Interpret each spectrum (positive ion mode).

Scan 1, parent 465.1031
97.0285	5 [C5H5O2+];
133.0481	3;
135.1200	5;
153.0193	2;
153.1279	21;
154.1310	3;
163.0390	3;
277.0359	2;
303.0496	100 [C15H11O7+];
304.0528	14
Annotation: The ion is C21H21O12+. Likely class: Flavonoids. Estimated probability 1.00. RT = 232 s

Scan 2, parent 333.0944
85.0306	5;
97.0291	6 [C5H5O2+];
98.9757	17;
103.0557	5;
109.0284	5 [C6H5O2+];
110.9763	6;
128.9859	5;
131.0492	13 [C9H7O+];
149.0570	5 [C7H10NaO2+];
171.0409	20 [C9H8NaO2+];
185.0431	100 [C6H10NaO5+];
186.0443	5;
188.0094	5;
201.0077	6;
205.0226	5;
219.0181	18;
223.0291	17;
237.0273	15;
241.0375	14;
242.0429	5;
305.0616	7;
333.0945	43 [C15H18NaO7+ precursor]
Annotation: Ion C15H18NaO7+, likely [M+Na]+ of C15H18O7; structure open. This ion alone may not settle the call. Estimated probability 0.91. RT = 225 s

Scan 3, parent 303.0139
147.0459	3;
157.0287	1;
163.0395	2;
173.0235	5;
174.0262	1;
175.0353	2;
191.0349	2;
201.0187	13;
202.0216	1;
203.0322	2;
213.0176	1;
219.0309	4;
229.0132	19;
230.0188	1;
231.0274	10;
232.0366	2;
241.0145	6;
247.0235	14 [C12H7O6+];
248.0243	2;
257.0086	40;
258.0125	4;
259.0226	6;
275.0192	41 [C13H7O7+];
276.0208	5;
285.0029	32;
286.0081	6;
287.0050	1;
303.0132	100 [C14H7O8+ precursor]
Annotation: [M+H]+, C14H6O8, O=c1oc2c(O)c(O)cc3c(=O)oc4c(O)c(O)cc1c4c23, Ellagic acid [level 2]. Compound class: Tannins. RT = 220 s

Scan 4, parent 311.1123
103.0541	13 [C8H7+];
131.0490	100 [C9H7O+];
132.0528	9;
149.0591	28 [C9H9O2+];
150.0632	2
Annotation: Ion C15H19O7+, likely [M+H]+ of C15H18O7; structure open. Estimated probability 0.98. RT = 227 s.
Chance of each structure for C15H18O7 [M+H]+: 0.16 1-O-trans-cinnamoyl-beta-D-glucopyranose, O=C(C=Cc1ccccc1)OC1OC(CO)C(O)C(O)C1O | 0.05 t-Cinnamoyl glucose, O=C(C=Cc1ccccc1)OCC1OC(O)C(O)C(O)C1O | 0.79 not listed

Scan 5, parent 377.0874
119.0484	3;
123.0439	94 [C7H7O2+];
124.0475	7;
139.0389	100 [C7H7O3+];
140.0426	6;
147.0436	37 [C9H7O2+];
148.0485	3;
151.0388	8 [C8H7O3+];
165.0543	21 [C9H9O3+];
179.0698	2;
189.0532	2;
207.0650	5 [C11H11O4+];
273.0774	4
Annotation: Ion C18H17O9+, likely [M+H]+ of C18H16O9; structure open. Likely class: Flavonoids. Estimated probability 0.99. RT = 214 s.
Chance of each structure for C18H16O9 [M+H]+: 0.18 O=C(O)CC(=O)OC1Cc2c(O)cc(O)cc2OC1c1ccc(O)c(O)c1 (in silico) | 0.82 not listed

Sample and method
Source given for the study: food metagenome
Instrument: maXis
Study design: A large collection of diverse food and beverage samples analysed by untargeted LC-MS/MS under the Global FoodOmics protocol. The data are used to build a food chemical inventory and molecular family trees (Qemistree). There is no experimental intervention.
Method: dilution 1x
Material: strawberry
Title: GFOP - subsets - Qemistree
Keywords: food, global foodomics
MassIVE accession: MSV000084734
